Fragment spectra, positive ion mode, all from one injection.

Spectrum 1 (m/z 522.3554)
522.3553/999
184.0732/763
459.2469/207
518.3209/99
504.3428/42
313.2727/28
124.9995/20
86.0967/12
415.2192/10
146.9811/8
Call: Composition C26H53NO7P+; not identified further. Class: Glycerophospholipids. RT = 96 s.
Assigned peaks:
  184.0732: C5H15NO4P+
  504.3428: C26H51NO6P+
  522.3553: C26H53NO7P+ (precursor)

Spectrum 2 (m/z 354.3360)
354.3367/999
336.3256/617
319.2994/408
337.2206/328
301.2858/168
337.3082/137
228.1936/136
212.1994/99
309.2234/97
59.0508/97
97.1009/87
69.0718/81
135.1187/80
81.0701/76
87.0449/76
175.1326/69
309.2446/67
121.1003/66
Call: Composition C22H44NO2+; not identified further. RT = 168 s.
Possible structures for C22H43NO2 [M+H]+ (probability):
  22-aminodocos-13-enoic acid, NCCCCCCCCC=CCCCCCCCCCCCC(=O)O, p=0.08
  none of these, p=0.92
Assigned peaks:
  81.0701: C6H9+
  87.0449: C4H7O2+
  97.1009: C7H13+
  121.1003: C9H13+
  212.1994: C13H26NO+
  228.1936: C13H26NO2+
  319.2994: C22H39O+
  336.3256: C22H42NO+
  337.3082: C22H41O2+
  354.3367: C22H44NO2+ (precursor)

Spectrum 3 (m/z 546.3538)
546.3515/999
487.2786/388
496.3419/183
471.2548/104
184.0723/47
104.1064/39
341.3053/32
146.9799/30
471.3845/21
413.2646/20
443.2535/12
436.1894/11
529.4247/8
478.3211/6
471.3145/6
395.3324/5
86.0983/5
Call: [M+Na]+ of C26H54NO7P. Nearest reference: LPC 18:0; the fit is partial. Compound class: lysophosphatidylcholine. RT = 192 s.
Assigned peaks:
  104.1064: C5H14NO+
  341.3053: C21H41O3+
  443.2535: C21H41NaO6P+
  487.2786: C23H45NaO7P+
  546.3515: C26H54NNaO7P+ (precursor)

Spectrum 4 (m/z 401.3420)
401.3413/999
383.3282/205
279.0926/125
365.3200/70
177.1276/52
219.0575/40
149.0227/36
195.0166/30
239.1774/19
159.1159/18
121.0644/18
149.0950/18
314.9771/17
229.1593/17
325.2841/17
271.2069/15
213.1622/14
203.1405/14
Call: Composition C27H45O2+; not identified further. Class: Steroids and steroid derivatives. RT = 228 s.
Possible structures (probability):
  alfacalcidol, C=C1C(=CC=C2CCCC3(C)C2CCC3C(C)CCCC(C)C)CC(O)CC1O as [M+H]+, p=0.27
  7alpha,25-dihydroxycholesterol, CC(CCCC(C)(C)O)C1CCC2C3C(O)C=C4CC(O)CCC4(C)C3CCC12C as [M+H-H2O]+, p=0.10
  7alpha-Hydroxy-4-cholesten-3-one, CC(C)CCCC(C)C1CCC2C3C(O)C=C4CC(=O)CCC4(C)C3CCC12C as [M+H]+, p=0.08
  none of these, p=0.55
Assigned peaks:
  121.0644: C8H9O+
  149.0950: C10H13O+
  159.1159: C12H15+
  177.1276: C12H17O+
  213.1622: C16H21+
  229.1593: C16H21O+
  271.2069: C19H27O+
  365.3200: C27H41+
  383.3282: C27H43O+
  401.3413: C27H45O2+ (precursor)

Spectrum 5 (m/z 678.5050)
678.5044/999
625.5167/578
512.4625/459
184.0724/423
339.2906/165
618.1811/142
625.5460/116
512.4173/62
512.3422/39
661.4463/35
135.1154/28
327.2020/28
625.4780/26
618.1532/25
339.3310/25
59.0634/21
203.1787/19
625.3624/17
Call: [M+H]+ of PC 28:0, C36H72NO8P (rule-based lipid annotation). RT = 320 s.
Assigned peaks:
  135.1154: C10H15+
  184.0724: C5H15NO4P+
  339.2906: C21H39O3+
  512.4625: C31H62NO4+
  625.4780: C33H70O8P+
  678.5044: C36H73NO8P+ (precursor)

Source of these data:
Sample origin: Mus musculus
Study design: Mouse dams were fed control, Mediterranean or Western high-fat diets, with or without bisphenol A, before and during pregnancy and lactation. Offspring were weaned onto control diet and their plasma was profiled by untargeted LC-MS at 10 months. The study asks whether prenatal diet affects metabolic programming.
Time: 10 months
Material: plasma
Treatment: maternal Western high-fat diet, no BPA
Dataset: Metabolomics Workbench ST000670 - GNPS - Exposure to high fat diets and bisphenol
